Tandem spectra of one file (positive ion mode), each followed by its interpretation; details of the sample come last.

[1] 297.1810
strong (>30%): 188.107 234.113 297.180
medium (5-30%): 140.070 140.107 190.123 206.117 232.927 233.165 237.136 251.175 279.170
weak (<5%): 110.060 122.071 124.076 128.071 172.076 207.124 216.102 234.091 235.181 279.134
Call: The ion is C15H25N2O4+. tR 66 s.
Assigned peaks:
110.060 = C6H8NO+ loss of C9H17NO3
124.076 = C7H10NO+ loss of C8H15NO3
128.071 = C6H10NO2+ loss of C9H15NO2
140.070 = C7H10NO2+ loss of C8H15NO2
140.107 = C8H14NO+ loss of C7H11NO3
188.107 = C12H14NO+ loss of C3H11NO3
190.123 = C12H16NO+ loss of C3H9NO3
216.102 = C13H14NO2+ loss of C2H11NO2
233.165 = C14H21N2O+ loss of CH2O2 + H2O
234.113 = C13H16NO3+ loss of C2H9NO
235.181 = C14H23N2O+ loss of CH2O3
237.136 = C13H19NO3+•
251.175 = C14H23N2O2+ loss of CH2O2
279.170 = C15H23N2O3+ loss of H2O
297.180 = C15H25N2O4+ (precursor)

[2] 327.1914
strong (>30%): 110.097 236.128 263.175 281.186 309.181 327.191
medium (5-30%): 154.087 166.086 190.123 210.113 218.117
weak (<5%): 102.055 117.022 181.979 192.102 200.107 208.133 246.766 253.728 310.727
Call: Likely formula C16H26N2O5 ([M+H]+, ion C16H27N2O5+). tR 77 s.
Assigned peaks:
102.055 = C4H8NO2+
110.097 = C7H12N+
154.087 = C8H12NO2+ loss of C8H15NO3
166.086 = C9H12NO2+ loss of C7H15NO3
190.123 = C12H16NO+ loss of C4H11NO4
210.113 = C11H16NO3+ loss of C5H11NO2
218.117 = C13H16NO2+ loss of C3H11NO3
236.128 = C13H18NO3+ loss of C3H9NO2
263.175 = C15H23N2O2+ loss of CH2O2 + H2O
281.186 = C15H25N2O3+ loss of CH2O2
309.181 = C16H25N2O4+ loss of H2O
327.191 = C16H27N2O5+ (precursor)

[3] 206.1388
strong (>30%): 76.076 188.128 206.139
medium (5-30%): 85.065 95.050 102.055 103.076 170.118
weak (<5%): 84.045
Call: Neutral formula C9H19NO4 ([M+H]+); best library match Dexpanthenol, SMILES CC(C)(CO)C(O)C(=O)NCCCO. Compound class: Fatty Acyls. tR 85 s.
Assigned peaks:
76.076 = C3H10NO+ loss of C6H10O3
84.045 = C4H6NO+ loss of C5H14O3
85.065 = C5H9O+ loss of C4H11NO3
95.050 = C6H7O+ loss of C3H13NO3
102.055 = C4H8NO2+ (*C(=O)NCCCO)
103.076 = C5H11O2+ (*C(O)C(C)(C)CO)
170.118 = C9H16NO2+ loss of 2 H2O
188.128 = C9H18NO3+ loss of H2O
206.139 = C9H20NO4+ (precursor)

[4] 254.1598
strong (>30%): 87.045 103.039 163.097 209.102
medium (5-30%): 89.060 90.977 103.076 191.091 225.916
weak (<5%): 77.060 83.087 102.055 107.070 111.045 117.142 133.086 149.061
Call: The ion is C10H24NO6+. tR 86 s.
Assigned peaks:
77.060 = C3H9O2+ loss of C7H15NO4
87.045 = C4H7O2+ loss of C6H17NO4
89.060 = C4H9O2+ loss of C6H15NO4
103.039 = C4H7O3+ loss of C6H17NO3
103.076 = C5H11O2+ loss of C5H13NO4
133.086 = C6H13O3+ loss of C4H11NO3
163.097 = C7H15O4+ loss of C3H9NO2
191.091 = C8H15O5+ loss of C2H9NO
209.102 = C8H17O6+ loss of C2H7N

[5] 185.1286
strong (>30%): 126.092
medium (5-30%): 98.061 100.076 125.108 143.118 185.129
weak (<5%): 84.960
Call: The ion is C9H17N2O2+. Class: Pyrrolidines. tR 109 s.
Assigned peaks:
98.061 = C5H8NO+ loss of C4H9NO
100.076 = C5H10NO+ loss of C4H7NO
125.108 = C7H13N2+ loss of C2H4O2
126.092 = C7H12NO+ loss of C2H5NO
143.118 = C7H15N2O+ loss of C2H2O
185.129 = C9H17N2O2+ (precursor)

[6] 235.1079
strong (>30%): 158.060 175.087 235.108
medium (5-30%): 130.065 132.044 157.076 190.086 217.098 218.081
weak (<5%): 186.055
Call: Likely formula C12H14N2O3 ([M+H]+, ion C12H15N2O3+). tR 142 s.
Assigned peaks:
130.065 = C9H8N+ loss of C3H7NO3
132.044 = C8H6NO+ loss of C4H9NO2
157.076 = C10H9N2+ loss of C2H6O3
158.060 = C10H8NO+ loss of C2H7NO2
175.087 = C10H11N2O+ loss of C2H4O2
190.086 = C11H12NO2+ loss of CH3NO
217.098 = C12H13N2O2+ loss of H2O
218.081 = C12H12NO3+ loss of NH3
235.108 = C12H15N2O3+ (precursor)

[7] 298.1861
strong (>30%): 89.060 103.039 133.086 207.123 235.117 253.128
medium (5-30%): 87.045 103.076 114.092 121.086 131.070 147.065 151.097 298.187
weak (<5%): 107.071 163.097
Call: The ion is C12H28NO7+. Class: Carboxylic acids and derivatives. tR 144 s.
Assigned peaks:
87.045 = C4H7O2+
89.060 = C4H9O2+
103.039 = C4H7O3+ loss of C8H21NO4
103.076 = C5H11O2+ loss of C7H17NO5
121.086 = C5H13O3+ loss of C7H15NO4
131.070 = C6H11O3+ loss of C6H17NO4
133.086 = C6H13O3+ loss of C6H15NO4
147.065 = C6H11O4+ loss of C6H17NO3
151.097 = C6H15O4+ loss of C6H13NO3
207.123 = C9H19O5+ loss of C3H9NO2
235.117 = C10H19O6+ loss of C2H9NO
253.128 = C10H21O7+ loss of C2H7N
298.187 = C12H28NO7+ (precursor)

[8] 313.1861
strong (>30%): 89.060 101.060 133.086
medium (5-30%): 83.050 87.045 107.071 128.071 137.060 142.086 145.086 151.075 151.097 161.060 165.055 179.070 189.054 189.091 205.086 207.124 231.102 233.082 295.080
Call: Likely formula C13H28O8 ([M+H]+, ion C13H29O8+). tR 152 s.
Assigned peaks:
83.050 = C5H7O+
87.045 = C4H7O2+
89.060 = C4H9O2+
101.060 = C5H9O2+
107.071 = C4H11O3+
133.086 = C6H13O3+ loss of C7H16O5
137.060 = C8H9O2+ loss of C5H20O6
145.086 = C7H13O3+ loss of C6H16O5
151.075 = C9H11O2+ loss of C4H18O6
151.097 = C6H15O4+ loss of C7H14O4
161.060 = C10H9O2+ loss of C3H20O6
165.055 = C9H9O3+ loss of C4H20O5
207.124 = C9H19O5+ loss of C4H10O3
Structure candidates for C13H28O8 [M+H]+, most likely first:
OCCOCCOCCOCC(O)COCCOCCO (in silico) (0.08)
OCCOCCOCCOCC(CO)OCCOCCO (0.06)
pentaerythritol ethoxylate (3/4 EO/OH), OCCOCC(COCCO)(COCCO)COCCO (0.03)
other (0.83)

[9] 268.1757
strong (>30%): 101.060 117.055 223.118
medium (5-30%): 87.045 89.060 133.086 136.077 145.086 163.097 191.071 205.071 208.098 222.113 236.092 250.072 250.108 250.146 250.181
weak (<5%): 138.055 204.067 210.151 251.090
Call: Likely formula C11H22O6 ([M+NH4]+, ion C11H26NO6+). tR 157 s.
Assigned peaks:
87.045 = C4H7O2+ loss of C7H19NO4
89.060 = C4H9O2+ loss of C7H17NO4
101.060 = C5H9O2+ loss of C6H17NO4
117.055 = C5H9O3+ loss of C6H17NO3
133.086 = C6H13O3+ loss of C5H13NO3
145.086 = C7H13O3+ loss of C4H13NO3
163.097 = C7H15O4+ loss of C4H11NO2
223.118 = C9H19O6+ loss of C2H7N
Structure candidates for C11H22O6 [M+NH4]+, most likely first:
methyl 2-[2-[2-(2-ethoxyethoxy)ethoxy]ethoxy]acetate, CCOCCOCCOCCOCC(=O)OC (0.11)
other (0.89)

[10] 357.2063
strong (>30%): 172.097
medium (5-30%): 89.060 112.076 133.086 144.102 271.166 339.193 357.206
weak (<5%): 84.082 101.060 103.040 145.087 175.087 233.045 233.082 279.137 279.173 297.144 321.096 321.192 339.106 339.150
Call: Not annotated. tR 164 s.

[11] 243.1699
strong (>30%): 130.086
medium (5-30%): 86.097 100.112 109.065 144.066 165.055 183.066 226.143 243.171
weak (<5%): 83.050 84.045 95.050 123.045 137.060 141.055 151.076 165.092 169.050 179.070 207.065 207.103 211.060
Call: Likely formula C12H22N2O3 ([M+H]+, ion C12H23N2O3+). tR 166 s.
Assigned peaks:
84.045 = C4H6NO+ loss of C8H17NO2
86.097 = C5H12N+ loss of C7H11NO3
100.112 = C6H14N+ loss of C6H9NO3
109.065 = C7H9O+ loss of C5H14N2O2
130.086 = C6H12NO2+ loss of C6H11NO
144.066 = C6H10NO3+ loss of C6H13N
226.143 = C12H20NO3+ loss of NH3
243.171 = C12H23N2O3+ (precursor)

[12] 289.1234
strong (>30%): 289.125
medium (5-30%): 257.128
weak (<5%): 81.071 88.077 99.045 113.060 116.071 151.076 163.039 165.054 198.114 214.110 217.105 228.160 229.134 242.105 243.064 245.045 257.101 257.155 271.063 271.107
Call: No confident match or formula. tR 168 s.

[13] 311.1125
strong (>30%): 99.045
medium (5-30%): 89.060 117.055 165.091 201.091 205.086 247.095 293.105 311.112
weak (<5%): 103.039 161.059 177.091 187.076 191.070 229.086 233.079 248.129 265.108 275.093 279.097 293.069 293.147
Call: Likely formula C15H18O7 ([M+H]+, ion C15H19O7+). tR 171 s.
Assigned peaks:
89.060 = C4H9O2+
99.045 = C5H7O2+
117.055 = C5H9O3+ loss of C10H10O4
165.091 = C10H13O2+ loss of C5H6O5
201.091 = C13H13O2+ loss of C2H6O5
205.086 = C12H13O3+ loss of C3H6O4
275.093 = C15H15O5+ loss of 2 H2O
311.112 = C15H19O7+ (precursor)

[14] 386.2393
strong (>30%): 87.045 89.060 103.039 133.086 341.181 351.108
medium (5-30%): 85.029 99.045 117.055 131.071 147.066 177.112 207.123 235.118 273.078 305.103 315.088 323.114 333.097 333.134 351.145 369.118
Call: Likely formula C16H32O9 ([M+NH4]+, ion C16H36NO9+). tR 172 s.
Assigned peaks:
85.029 = C4H5O2+
87.045 = C4H7O2+
89.060 = C4H9O2+
99.045 = C5H7O2+
103.039 = C4H7O3+
117.055 = C5H9O3+
131.071 = C6H11O3+
133.086 = C6H13O3+
147.066 = C6H11O4+
177.112 = C8H17O4+
207.123 = C9H19O5+ loss of C7H17NO4
341.181 = C14H29O9+ loss of C2H7N
Structure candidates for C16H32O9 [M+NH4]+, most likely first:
CCOC(=O)COCCOCCOCCOCCOCCOCCO (0.15)
other (0.85)

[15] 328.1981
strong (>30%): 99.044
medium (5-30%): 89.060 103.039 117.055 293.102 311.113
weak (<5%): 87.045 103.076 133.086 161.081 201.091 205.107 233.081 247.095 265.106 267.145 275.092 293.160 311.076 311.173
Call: Likely formula C13H26O8 ([M+NH4]+, ion C13H30NO8+). tR 172 s.
Assigned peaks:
89.060 = C4H9O2+
99.044 = C5H7O2+
103.039 = C4H7O3+
117.055 = C5H9O3+
133.086 = C6H13O3+ loss of C7H17NO5
161.081 = C7H13O4+ loss of C6H17NO4

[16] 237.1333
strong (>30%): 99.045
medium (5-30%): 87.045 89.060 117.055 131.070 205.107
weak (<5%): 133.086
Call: Likely formula C10H20O6 ([M+H]+, ion C10H21O6+). Class: Carboxylic acids and derivatives. tR 173 s.
Assigned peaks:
87.045 = C4H7O2+ loss of C6H14O4
89.060 = C4H9O2+ loss of C6H12O4
99.045 = C5H7O2+ loss of C5H14O4
117.055 = C5H9O3+ loss of C5H12O3
131.070 = C6H11O3+ loss of C4H10O3
205.107 = C9H17O5+ loss of CH4O
Structure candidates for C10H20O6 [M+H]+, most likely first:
methyl 3-[2-[2-(2-hydroxyethoxy)ethoxy]ethoxy]propanoate, COC(=O)CCOCCOCCOCCO (0.07)
COCCOC(=O)CCOCCOCCO (in silico) (0.04)
other (0.89)

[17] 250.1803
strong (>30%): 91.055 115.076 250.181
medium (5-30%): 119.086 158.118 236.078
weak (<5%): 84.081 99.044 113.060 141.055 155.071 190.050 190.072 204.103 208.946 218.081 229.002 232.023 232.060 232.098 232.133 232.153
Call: Likely formula C15H23NO2 ([M+H]+, ion C15H24NO2+). tR 175 s.
Assigned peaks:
84.081 = C5H10N+ loss of C10H14O2
91.055 = C7H7+ loss of C8H17NO2
115.076 = C6H11O2+ loss of C9H13N
119.086 = C9H11+ loss of C6H13NO2
158.118 = C8H16NO2+ loss of C7H8
250.181 = C15H24NO2+ (precursor)
Structure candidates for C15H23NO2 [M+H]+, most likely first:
6-(1-phenylpropan-2-ylamino)hexanoic acid, CC(Cc1ccccc1)NCCCCCC(=O)O (0.50)
ethyl 4-(1-phenylpropan-2-ylamino)butanoate, CCOC(=O)CCCNC(C)Cc1ccccc1 (0.04)
other (0.46)

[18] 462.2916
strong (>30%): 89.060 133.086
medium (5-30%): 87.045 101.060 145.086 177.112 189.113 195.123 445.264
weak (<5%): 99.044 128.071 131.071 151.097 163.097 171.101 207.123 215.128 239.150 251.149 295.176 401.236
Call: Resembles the [M+NH4]+ spectrum of undecaethylene glycol (OCCOCCOCCOCCOCCOCCOCCOCCOCCOCCOCCO, m/z 520.3328); the precursor differs by -C3H6O. 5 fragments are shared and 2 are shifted. So [M+NH4]+ of C19H40O11. Treat the relationship as a lead only. tR 176 s.
Assigned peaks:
87.045 = C4H7O2+
89.060 = C4H9O2+
131.071 = C6H11O3+
133.086 = C6H13O3+
163.097 = C7H15O4+
177.112 = C8H17O4+
445.264 = C19H41O11+ loss of NH3

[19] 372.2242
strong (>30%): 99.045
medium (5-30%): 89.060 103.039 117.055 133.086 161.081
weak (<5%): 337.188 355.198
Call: Likely formula C15H30O9 ([M+NH4]+, ion C15H34NO9+). Class: Carboxylic acids and derivatives. tR 179 s.
Assigned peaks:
89.060 = C4H9O2+
99.045 = C5H7O2+
103.039 = C4H7O3+
117.055 = C5H9O3+
133.086 = C6H13O3+
161.081 = C7H13O4+

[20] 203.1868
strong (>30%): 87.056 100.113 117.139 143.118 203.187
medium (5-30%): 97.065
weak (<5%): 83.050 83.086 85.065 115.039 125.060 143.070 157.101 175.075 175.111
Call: The ion is C9H23N4O+. tR 180 s.
Assigned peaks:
87.056 = C3H7N2O+ loss of C6H16N2
97.065 = C6H9O+ loss of C3H14N4
100.113 = C6H14N+ loss of C3H9N3O
117.139 = C6H17N2+ loss of C3H6N2O
143.118 = C7H15N2O+ loss of C2H8N2
203.187 = C9H23N4O+ (precursor)

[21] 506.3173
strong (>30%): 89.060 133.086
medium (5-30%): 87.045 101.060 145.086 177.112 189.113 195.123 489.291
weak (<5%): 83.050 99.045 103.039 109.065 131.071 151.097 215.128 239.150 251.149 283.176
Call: Likely formula C21H44O12 ([M+NH4]+, ion C21H48NO12+). tR 181 s.
Assigned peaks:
87.045 = C4H7O2+
89.060 = C4H9O2+
101.060 = C5H9O2+
133.086 = C6H13O3+
145.086 = C7H13O3+
177.112 = C8H17O4+
189.113 = C9H17O4+
195.123 = C8H19O5+
215.128 = C11H19O4+
239.150 = C10H23O6+
489.291 = C21H45O12+ loss of NH3
Structure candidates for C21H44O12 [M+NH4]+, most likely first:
OCCOCCOCCOCCOCCOCC(O)COCCOCCOCCOCCO (in silico) (0.06)
OCCOCCOCCOCCOCCOCCOCC(O)COCCOCCOCCO (in silico) (0.06)
other (0.88)

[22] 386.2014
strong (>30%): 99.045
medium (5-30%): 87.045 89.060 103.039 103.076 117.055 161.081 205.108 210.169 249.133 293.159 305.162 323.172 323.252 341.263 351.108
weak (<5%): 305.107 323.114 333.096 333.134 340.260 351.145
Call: Likely formula C15H28O10 ([M+NH4]+, ion C15H32NO10+). Class: Carboxylic acids and derivatives. tR 183 s.
Assigned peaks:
87.045 = C4H7O2+
89.060 = C4H9O2+
99.045 = C5H7O2+
103.039 = C4H7O3+
103.076 = C5H11O2+
117.055 = C5H9O3+
161.081 = C7H13O4+
205.108 = C9H17O5+ loss of C6H15NO5
249.133 = C11H21O6+ loss of C4H11NO4
293.159 = C13H25O7+ loss of C2H7NO3
323.172 = C14H27O8+ loss of CH5NO2

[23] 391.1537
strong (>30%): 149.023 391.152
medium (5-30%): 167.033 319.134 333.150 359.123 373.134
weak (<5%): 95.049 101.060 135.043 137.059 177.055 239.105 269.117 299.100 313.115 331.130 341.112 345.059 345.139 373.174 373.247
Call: No annotation. tR 184 s.

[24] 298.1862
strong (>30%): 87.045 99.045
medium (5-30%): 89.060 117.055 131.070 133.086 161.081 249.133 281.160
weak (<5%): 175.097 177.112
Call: Likely formula C12H24O7 ([M+NH4]+, ion C12H28NO7+). tR 184 s.
Assigned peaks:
87.045 = C4H7O2+
89.060 = C4H9O2+
99.045 = C5H7O2+ loss of C7H21NO5
117.055 = C5H9O3+ loss of C7H19NO4
131.070 = C6H11O3+ loss of C6H17NO4
133.086 = C6H13O3+ loss of C6H15NO4
161.081 = C7H13O4+ loss of C5H15NO3
249.133 = C11H21O6+ loss of CH7NO
281.160 = C12H25O7+ loss of NH3
Structure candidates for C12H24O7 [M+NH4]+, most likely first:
COC(=O)CCOCCOCCOCCOCCO (0.30)
COCCOC(=O)CCOCCOCCOCCO (in silico) (0.03)
other (0.67)

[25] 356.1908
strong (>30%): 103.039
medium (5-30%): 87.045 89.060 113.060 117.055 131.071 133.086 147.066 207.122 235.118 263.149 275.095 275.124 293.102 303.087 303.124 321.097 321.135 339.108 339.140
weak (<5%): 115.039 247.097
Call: Likely formula C14H26O9 ([M+NH4]+, ion C14H30NO9+). Class: Carboxylic acids and derivatives. tR 186 s.
Assigned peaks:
87.045 = C4H7O2+
89.060 = C4H9O2+
103.039 = C4H7O3+
113.060 = C6H9O2+
115.039 = C5H7O3+
117.055 = C5H9O3+
131.071 = C6H11O3+
133.086 = C6H13O3+
147.066 = C6H11O4+
207.122 = C9H19O5+ loss of C5H11NO4
235.118 = C10H19O6+ loss of C4H11NO3
263.149 = C12H23O6+ loss of C2H7NO3

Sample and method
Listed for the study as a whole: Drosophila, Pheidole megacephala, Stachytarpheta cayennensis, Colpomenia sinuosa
Instrument: Q Exactive
Method: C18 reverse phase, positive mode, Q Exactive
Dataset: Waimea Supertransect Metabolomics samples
